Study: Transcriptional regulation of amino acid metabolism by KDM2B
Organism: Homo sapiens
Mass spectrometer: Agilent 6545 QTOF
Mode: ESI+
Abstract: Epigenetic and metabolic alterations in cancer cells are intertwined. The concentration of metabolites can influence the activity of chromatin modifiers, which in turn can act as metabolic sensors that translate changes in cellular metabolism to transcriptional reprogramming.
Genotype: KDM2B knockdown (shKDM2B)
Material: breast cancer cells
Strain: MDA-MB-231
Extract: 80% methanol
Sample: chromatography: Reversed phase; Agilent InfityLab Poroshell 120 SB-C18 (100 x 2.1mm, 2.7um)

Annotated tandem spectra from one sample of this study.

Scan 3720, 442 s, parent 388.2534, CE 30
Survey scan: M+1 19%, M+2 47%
[87.0450,0.04]
[89.0604,1.00] = C4H9O2+
[133.0864,0.65] = C6H13O3+
[177.1127,0.13] = C8H17O4+
Best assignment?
C16H34O9, seen as [M+NH4]+; assigned to Octaethylene glycol, OCCOCCOCCOCCOCCOCCOCCOCCO. Likely class: Organooxygen compounds.
Ranked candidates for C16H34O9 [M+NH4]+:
  Octaethylene glycol, OCCOCCOCCOCCOCCOCCOCCOCCO: 91%
  other: 9%

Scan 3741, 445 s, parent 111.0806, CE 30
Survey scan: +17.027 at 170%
[55.0551,0.33] = C4H7+
[56.0466,0.18]
[69.0706,0.19] = C5H9+
[83.0610,0.19]
[93.0707,0.24] = C7H9+
[111.0811,1.00] = C7H11O+ precursor
What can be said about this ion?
The ion is C7H11O+.

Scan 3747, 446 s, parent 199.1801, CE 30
[69.0706,0.08] = C5H9+
[72.0451,0.08] = C3H6NO+
[74.0971,1.00] = C4H12N+
[95.0862,0.06] = C7H11+
[100.0759,0.32] = C5H10NO+
[111.0441,0.10]
[139.0754,0.07]
[153.0901,0.11]
[181.0865,0.09]
[199.1806,0.62] = C11H23N2O+ precursor
Identity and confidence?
Ion C11H23N2O+, likely [M+H]+ of C11H22N2O; structure open. Likely class: Organic carbonic acids and derivatives.
Ranked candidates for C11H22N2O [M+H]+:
  3-cyclohexyl-1,1-diethylurea, CCN(CC)C(=O)NC1CCCCC1: 42%
  3-(cyclopentylmethyl)-1,1-diethylurea, CCN(CC)C(=O)NCC1CCCC1: 6%
  other: 52%

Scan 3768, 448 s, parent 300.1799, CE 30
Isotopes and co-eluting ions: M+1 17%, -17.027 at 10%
[57.0708,0.16] = C4H9+
[71.0868,0.16] = C5H11+
[74.0293,0.15]
[89.0602,1.00] = C4H9O2+
[109.0646,0.25] = C7H9O+
[133.0864,0.70] = C6H13O3+
[177.1131,0.19] = C8H17O4+
[219.0978,0.18]
[262.7052,0.17]
[283.1773,0.19]
Annotation?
The ion is C15H26NO5+.

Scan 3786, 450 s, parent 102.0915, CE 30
[57.0709,0.09] = C4H9+
[58.0659,0.48] = C3H8N+
[60.0451,0.06] = C2H6NO+
[72.0818,0.17] = C4H10N+
[74.0970,1.00] = C4H12N+
[85.0287,0.18]
[87.0680,0.08]
Annotation?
The ion is C5H12NO+.

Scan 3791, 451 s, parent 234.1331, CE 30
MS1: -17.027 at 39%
[86.0970,1.00]
[97.0653,0.16] = C6H9O+
[104.0705,0.33]
[111.0443,0.25] = C6H7O2+
[153.0919,0.69] = C9H13O2+
[171.1005,0.41]
[179.1060,0.16]
[181.0867,0.54] = C10H13O3+
[199.0955,0.54]
[217.1060,0.16]
Which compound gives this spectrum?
The ion is C10H20NO5+.

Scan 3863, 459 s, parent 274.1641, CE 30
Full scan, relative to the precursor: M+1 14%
[101.0602,0.57] = C5H9O2+
[109.0656,0.48] = C7H9O+
[111.0811,0.53] = C7H11O+
[113.0604,0.77] = C6H9O2+
[129.1023,0.26]
[169.0870,0.58] = C9H13O3+
[193.1238,1.00] = C12H17O2+
[211.1336,0.42] = C12H19O3+
[221.1168,0.70]
[239.1286,0.90] = C13H19O4+
Which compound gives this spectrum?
Ion C13H24NO5+, likely [M+NH4]+ of C13H20O5; structure open.

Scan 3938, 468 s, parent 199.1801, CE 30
[72.0452,0.11] = C3H6NO+
[74.0971,1.00] = C4H12N+
[83.0861,0.08] = C6H11+
[100.0759,0.37] = C5H10NO+
[106.9640,0.07]
[111.0441,0.09]
[121.0656,0.08]
[139.0751,0.10]
[167.0698,0.07]
[199.1808,0.64] = C11H23N2O+ precursor
What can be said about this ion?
Ion C11H23N2O+, likely [M+H]+ of C11H22N2O; structure open. Likely class: Organic carbonic acids and derivatives.
Ranked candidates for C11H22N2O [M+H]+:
  3-cyclohexyl-1,1-diethylurea, CCN(CC)C(=O)NC1CCCCC1: 42%
  3-(cyclopentylmethyl)-1,1-diethylurea, CCN(CC)C(=O)NCC1CCCC1: 6%
  other: 52%

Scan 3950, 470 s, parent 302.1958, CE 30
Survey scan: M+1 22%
[58.0659,1.00] = C3H8N+
[88.0762,0.23] = C4H10NO+
[101.0602,0.31] = C5H9O2+
[113.0601,0.21] = C6H9O2+
[125.0594,0.26] = C7H9O2+
[140.1440,0.65] = C9H18N+
[169.0869,0.23] = C9H13O3+
[221.1171,0.40] = C13H17O3+
[239.1280,0.51] = C13H19O4+
[267.1217,0.70]
Best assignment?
The ion is C15H28NO5+.

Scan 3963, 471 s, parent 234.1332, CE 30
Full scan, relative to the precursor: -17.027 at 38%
[69.8962,0.41]
[86.0969,1.00]
[97.0653,0.22] = C6H9O+
[104.0715,0.35]
[111.0809,0.21] = C7H11O+
[139.0754,0.22] = C8H11O2+
[153.0920,0.22] = C9H13O2+
[171.1025,0.35] = C9H15O3+
[199.0986,0.46]
[217.1060,0.40]
Best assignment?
The ion is C10H20NO5+.

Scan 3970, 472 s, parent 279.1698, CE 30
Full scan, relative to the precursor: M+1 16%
[86.0969,0.04] = C5H12N+
[120.0811,1.00] = C8H10N+
[121.0845,0.04]
[132.1016,0.04] = C6H14NO2+
Identity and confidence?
C15H22N2O3, seen as [M+H]+. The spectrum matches H-Phe-Leu-OH, CC(C)CC(NC(=O)C(N)Cc1ccccc1)C(=O)O (MSI level 2). Could also be Phenylalanylisoleucine (CCC(C)C(NC(=O)C(N)Cc1ccccc1)C(=O)O). Belongs to Organic acids and derivatives / Carboxylic acids and derivatives.

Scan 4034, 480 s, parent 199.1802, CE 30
[69.0706,0.09] = C5H9+
[72.0452,0.11] = C3H6NO+
[74.0971,1.00] = C4H12N+
[83.0861,0.07] = C6H11+
[100.0760,0.30] = C5H10NO+
[121.1010,0.08] = C9H13+
[139.0754,0.13]
[153.0902,0.07]
[181.0865,0.08]
[199.1807,0.68] = C11H23N2O+ precursor
Annotation?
Ion C11H23N2O+, likely [M+H]+ of C11H22N2O; structure open. Likely class: Organic carbonic acids and derivatives.
Ranked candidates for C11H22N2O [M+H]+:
  3-cyclohexyl-1,1-diethylurea, CCN(CC)C(=O)NC1CCCCC1: 42%
  3-(cyclopentylmethyl)-1,1-diethylurea, CCN(CC)C(=O)NCC1CCCC1: 6%
  other: 52%

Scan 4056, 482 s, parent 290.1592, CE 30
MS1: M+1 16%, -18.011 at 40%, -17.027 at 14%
[58.0662,0.54]
[101.0602,0.26] = C5H9O2+
[113.0601,0.25] = C6H9O2+
[127.0757,0.38] = C7H11O2+
[167.1067,0.26] = C10H15O2+
[169.0866,1.00] = C9H13O3+
[209.1172,0.28] = C12H17O3+
[227.1278,0.36] = C12H19O4+
[237.1137,0.29] = C13H17O4+
[255.1235,0.29] = C13H19O5+
Best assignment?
The ion is C13H24NO6+.

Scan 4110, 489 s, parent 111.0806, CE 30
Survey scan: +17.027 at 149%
[50.0418,0.09]
[55.0551,0.36] = C4H7+
[69.0707,1.00] = C5H9+
[83.0861,0.30] = C6H11+
[93.0707,0.11] = C7H9+
[111.0807,0.77] = C7H11O+ precursor
What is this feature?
The ion is C7H11O+. May be an in-source fragment.

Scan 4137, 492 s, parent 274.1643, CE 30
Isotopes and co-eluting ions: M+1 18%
[101.0600,0.48] = C5H9O2+
[109.0656,0.28] = C7H9O+
[111.0807,0.58] = C7H11O+
[113.0600,0.89] = C6H9O2+
[169.0864,0.37] = C9H13O3+
[193.1232,1.00] = C12H17O2+
[211.1331,0.77] = C12H19O3+
[221.1165,0.77]
[239.1278,0.97] = C13H19O4+
[257.1362,0.34]
Identity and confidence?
Ion C13H24NO5+, likely [M+NH4]+ of C13H20O5; structure open.
Ranked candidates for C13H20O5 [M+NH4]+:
  CC1CC(C)(C2OC(=O)C(C)C(O)C2C)OC1=O: 37%
  CC(=O)C1(C)CC2(O)CC(C)(C(C)=O)OC2(C)O1: 8%
  other: 55%

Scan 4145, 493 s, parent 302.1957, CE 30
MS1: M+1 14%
[58.0661,1.00] = C3H8N+
[86.0969,0.59] = C5H12N+
[95.0862,0.23] = C7H11+
[109.0656,0.20] = C7H9O+
[111.0809,0.18] = C7H11O+
[113.0613,0.17]
[137.0963,0.21] = C9H13O+
[140.1440,0.57] = C9H18N+
[221.1171,0.21] = C13H17O3+
[225.1122,0.18] = C12H17O4+
What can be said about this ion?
The ion is C15H28NO5+.

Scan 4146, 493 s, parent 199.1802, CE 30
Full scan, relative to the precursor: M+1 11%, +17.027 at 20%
[69.0706,0.09] = C5H9+
[72.0451,0.10] = C3H6NO+
[74.0971,1.00] = C4H12N+
[83.0861,0.06] = C6H11+
[100.0759,0.34] = C5H10NO+
[106.9640,0.06]
[111.1176,0.08] = C8H15+
[123.0802,0.07]
[139.0752,0.16]
[199.1807,0.70] = C11H23N2O+ precursor
Annotation?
Ion C11H23N2O+, likely [M+H]+ of C11H22N2O; structure open. Likely class: Organic carbonic acids and derivatives.
Ranked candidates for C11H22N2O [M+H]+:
  3-cyclohexyl-1,1-diethylurea, CCN(CC)C(=O)NC1CCCCC1: 16%
  other: 84%

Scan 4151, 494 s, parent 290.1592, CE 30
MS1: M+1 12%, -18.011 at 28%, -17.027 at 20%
[58.0659,0.30]
[101.0602,0.26] = C5H9O2+
[119.0864,0.25] = C9H11+
[127.0757,0.29] = C7H11O2+
[140.1424,0.26]
[169.0864,1.00] = C9H13O3+
[195.1013,0.30]
[209.1172,0.38] = C12H17O3+
[237.1137,0.55] = C13H17O4+
[255.1235,0.46] = C13H19O5+
Annotation?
The ion is C13H24NO6+.

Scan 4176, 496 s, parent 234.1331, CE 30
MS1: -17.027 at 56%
[57.0708,0.14] = C4H9+
[86.0968,1.00]
[104.0712,0.42]
[111.0809,0.15] = C7H11O+
[153.0920,0.20] = C9H13O2+
[157.0869,0.15] = C8H13O3+
[171.1025,0.23] = C9H15O3+
[179.1060,0.20]
[199.0981,0.33] = C10H15O4+
[217.1090,0.16]
Best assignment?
The ion is C10H20NO5+.

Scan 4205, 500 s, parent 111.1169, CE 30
[55.0551,0.34] = C4H7+
[69.0706,1.00] = C5H9+
[83.0502,0.13]
[93.0698,0.18]
What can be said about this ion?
The ion is C8H15+.

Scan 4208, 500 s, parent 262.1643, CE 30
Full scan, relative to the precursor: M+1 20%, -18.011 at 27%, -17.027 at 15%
[69.8969,0.76]
[99.0807,1.00] = C6H11O+
[111.0443,0.26] = C6H7O2+
[113.0601,0.56] = C6H9O2+
[127.0753,1.00] = C7H11O2+
[149.0956,0.26]
[167.1067,0.58] = C10H15O2+
[179.1196,0.31]
[185.0806,0.30] = C9H13O4+
[227.1278,0.22] = C12H19O4+
What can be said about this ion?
Ion C12H24NO5+, likely [M+NH4]+ of C12H20O5; structure open.

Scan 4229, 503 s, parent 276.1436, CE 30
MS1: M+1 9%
[111.0809,0.14] = C7H11O+
[113.0601,0.03]
[125.0964,0.09] = C8H13O+
[153.0917,0.16] = C9H13O2+
[171.1023,1.00] = C9H15O3+
[172.1067,0.04]
[181.0865,0.06] = C10H13O3+
[199.0951,0.10]
[213.1114,0.04]
[241.1077,0.26] = C12H17O5+
Annotation?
Ion C12H22NO6+, likely [M+NH4]+ of C12H18O6; structure open.

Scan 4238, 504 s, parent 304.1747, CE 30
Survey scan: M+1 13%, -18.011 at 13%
[88.0762,0.48]
[97.0653,0.58] = C6H9O+
[101.0602,0.42] = C5H9O2+
[109.0656,0.65] = C7H9O+
[111.1176,1.00] = C8H15+
[113.0613,0.41]
[123.0815,0.70] = C8H11O+
[127.0757,0.58] = C7H11O2+
[169.0869,0.88] = C9H13O3+
[251.1283,0.75] = C14H19O4+
Best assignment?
The ion is C14H26NO6+.

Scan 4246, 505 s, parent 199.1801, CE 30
[69.0706,0.10] = C5H9+
[72.0451,0.09] = C3H6NO+
[74.0971,1.00] = C4H12N+
[83.0861,0.07] = C6H11+
[97.0653,0.06] = C6H9O+
[100.0759,0.26] = C5H10NO+
[121.1010,0.07] = C9H13+
[139.0754,0.21]
[153.0902,0.06]
[199.1807,0.67] = C11H23N2O+ precursor
What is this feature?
Ion C11H23N2O+, likely [M+H]+ of C11H22N2O; structure open.
Ranked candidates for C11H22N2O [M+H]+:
  3-cyclohexyl-1,1-diethylurea, CCN(CC)C(=O)NC1CCCCC1: 42%
  3-(cyclopentylmethyl)-1,1-diethylurea, CCN(CC)C(=O)NCC1CCCC1: 6%
  other: 52%

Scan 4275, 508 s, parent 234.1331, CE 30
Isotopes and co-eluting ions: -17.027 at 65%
[57.0708,0.14] = C4H9+
[86.0971,1.00]
[104.0715,0.32]
[111.0443,0.19] = C6H7O2+
[153.0902,0.19]
[171.1025,0.32] = C9H15O3+
[179.1060,0.15]
[181.0865,0.17] = C10H13O3+
[199.0954,0.30]
[217.1060,0.19]
Which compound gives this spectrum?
The ion is C10H20NO5+.

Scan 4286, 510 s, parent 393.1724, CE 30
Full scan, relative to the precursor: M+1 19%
[84.0815,0.04] = C5H10N+
[237.0827,0.06]
[251.0866,0.04]
[292.1249,0.47] = C18H15FN3+
[293.1258,0.04]
[329.1781,0.04] = C18H22FN4O+
[349.1866,1.00]
[350.1852,0.13]
[375.1638,0.09] = C19H21F2N4O2+
[393.1763,0.69] = C19H23F2N4O3+ precursor
Best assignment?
Sparfloxacin, C19H22F2N4O3, [M+H]+, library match (level 2). SMILES CC1CN(c2c(F)c(N)c3c(=O)c(C(=O)O)cn(C4CC4)c3c2F)CC(C)N1. Compound class: Quinolines and derivatives.

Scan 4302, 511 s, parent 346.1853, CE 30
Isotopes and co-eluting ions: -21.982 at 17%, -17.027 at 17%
[58.0659,0.84]
[86.0969,0.23]
[88.0762,0.54]
[89.0604,0.34] = C4H9O2+
[123.0802,0.17] = C8H11O+
[140.1441,0.51]
[169.0869,0.38] = C9H13O3+
[185.0806,1.00] = C9H13O4+
[265.1452,0.19] = C15H21O4+
[293.1361,0.23]
Best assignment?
The ion is C16H28NO7+.

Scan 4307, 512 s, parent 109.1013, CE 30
[55.0551,0.11] = C4H7+
[67.0551,1.00] = C5H7+
[79.0549,0.18] = C6H7+
[80.0502,0.11]
[81.0706,0.36] = C6H9+
[109.1013,0.96] = C8H13+ precursor
Annotation?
The ion is C8H13+.

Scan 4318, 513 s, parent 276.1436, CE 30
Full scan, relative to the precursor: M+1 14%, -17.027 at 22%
[57.0708,0.09] = C4H9+
[97.0653,0.09] = C6H9O+
[111.0454,0.16] = C6H7O2+
[153.0920,0.22] = C9H13O2+
[167.0698,0.10]
[171.1018,1.00] = C9H15O3+
[181.0865,0.16] = C10H13O3+
[199.0973,0.25] = C10H15O4+
[213.1115,0.12]
[241.1065,0.30]
Which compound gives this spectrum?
Ion C12H22NO6+, likely [M+NH4]+ of C12H18O6; structure open.

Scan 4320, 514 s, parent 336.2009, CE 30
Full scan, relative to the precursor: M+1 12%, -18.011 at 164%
[58.0663,0.32]
[97.0650,0.92] = C6H9O+
[99.0452,0.27] = C5H7O2+
[101.0602,1.00] = C5H9O2+
[109.0656,0.29] = C7H9O+
[111.0443,0.24] = C6H7O2+
[115.0760,0.51] = C6H11O2+
[123.0815,0.47] = C8H11O+
[140.1440,0.24]
[169.0869,0.41] = C9H13O3+
Which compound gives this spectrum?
The ion is C15H30NO7+.

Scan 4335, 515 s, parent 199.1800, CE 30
[69.0705,0.09] = C5H9+
[72.0453,0.10] = C3H6NO+
[74.0971,1.00] = C4H12N+
[83.0861,0.07] = C6H11+
[100.0760,0.34] = C5H10NO+
[106.9640,0.06]
[111.0809,0.06] = C7H11O+
[139.0754,0.08]
[153.0920,0.06]
[199.1807,0.61] = C11H23N2O+ precursor
Best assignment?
Ion C11H23N2O+, likely [M+H]+ of C11H22N2O; structure open.
Ranked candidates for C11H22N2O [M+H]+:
  3-cyclohexyl-1,1-diethylurea, CCN(CC)C(=O)NC1CCCCC1: 42%
  3-(cyclopentylmethyl)-1,1-diethylurea, CCN(CC)C(=O)NCC1CCCC1: 6%
  other: 52%

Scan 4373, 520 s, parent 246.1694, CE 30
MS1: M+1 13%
[107.0858,0.23] = C8H11+
[109.0655,0.30] = C7H9O+
[123.1175,0.32] = C9H15+
[135.0801,0.42] = C9H11O+
[165.1268,0.27]
[169.0869,0.18] = C9H13O3+
[183.1375,0.30]
[183.9112,0.15]
[193.1234,1.00] = C12H17O2+
[211.1336,0.24] = C12H19O3+
Annotation?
Ion C12H24NO4+, likely [M+NH4]+ of C12H20O4; structure open.

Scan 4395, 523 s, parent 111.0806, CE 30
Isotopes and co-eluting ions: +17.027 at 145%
[55.0551,0.37] = C4H7+
[56.0585,0.17]
[69.0706,0.29] = C5H9+
[79.9274,0.17]
[83.0502,0.30] = C5H7O+
[93.0707,0.19] = C7H9+
[111.0809,1.00] = C7H11O+ precursor
What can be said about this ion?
The ion is C7H11O+. May be an in-source fragment.

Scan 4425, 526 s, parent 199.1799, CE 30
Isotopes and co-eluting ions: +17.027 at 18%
[69.0706,0.10] = C5H9+
[72.0454,0.11] = C3H6NO+
[74.0971,1.00] = C4H12N+
[100.0759,0.33] = C5H10NO+
[111.0443,0.11]
[121.1010,0.07] = C9H13+
[123.0802,0.07]
[139.0754,0.08]
[153.0920,0.07]
[199.1807,0.71] = C11H23N2O+ precursor
What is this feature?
Ion C11H23N2O+, likely [M+H]+ of C11H22N2O; structure open. Likely class: Organic carbonic acids and derivatives.
Ranked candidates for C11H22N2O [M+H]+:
  3-cyclohexyl-1,1-diethylurea, CCN(CC)C(=O)NC1CCCCC1: 16%
  other: 84%

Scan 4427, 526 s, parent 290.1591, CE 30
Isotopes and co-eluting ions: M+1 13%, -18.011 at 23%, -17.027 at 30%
[58.0659,0.24]
[101.0602,0.23] = C5H9O2+
[109.0656,0.23] = C7H9O+
[119.0852,0.27] = C9H11+
[127.0757,0.43] = C7H11O2+
[169.0866,1.00] = C9H13O3+
[209.1172,0.26] = C12H17O3+
[227.1278,0.53] = C12H19O4+
[237.1137,0.35] = C13H17O4+
[245.0945,0.42]
Which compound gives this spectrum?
The ion is C13H24NO6+.

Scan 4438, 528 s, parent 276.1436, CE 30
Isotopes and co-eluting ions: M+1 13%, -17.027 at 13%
[111.0442,0.38] = C6H7O2+
[113.0600,0.21] = C6H9O2+
[125.0962,0.22] = C8H13O+
[135.0802,0.07] = C9H11O+
[153.0914,0.32] = C9H13O2+
[163.0752,0.07] = C10H11O2+
[171.1023,1.00] = C9H15O3+
[181.0860,0.33] = C10H13O3+
[199.0976,0.56] = C10H15O4+
[241.1074,0.18] = C12H17O5+
Which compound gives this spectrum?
The ion is C12H22NO6+.

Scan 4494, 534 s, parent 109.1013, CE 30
[67.0552,1.00] = C5H7+
[80.0502,0.35]
[81.0706,0.56] = C6H9+
[82.0663,0.20]
[109.1013,0.98] = C8H13+ precursor
Which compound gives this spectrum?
The ion is C8H13+.

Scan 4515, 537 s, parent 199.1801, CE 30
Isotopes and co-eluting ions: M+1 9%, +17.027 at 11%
[69.0706,0.06] = C5H9+
[72.0452,0.12] = C3H6NO+
[73.0408,0.36] = C2H5N2O+
[74.0971,0.88] = C4H12N+
[83.0861,0.10] = C6H11+
[100.0760,0.29] = C5H10NO+
[111.1175,0.06] = C8H15+
[139.0754,0.06]
[153.0920,0.06]
[199.1807,1.00] = C11H23N2O+ precursor
Annotation?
Ion C11H23N2O+, likely [M+H]+ of C11H22N2O; structure open.
Ranked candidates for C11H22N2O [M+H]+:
  3-cyclohexyl-1,1-diethylurea, CCN(CC)C(=O)NC1CCCCC1: 10%
  other: 90%
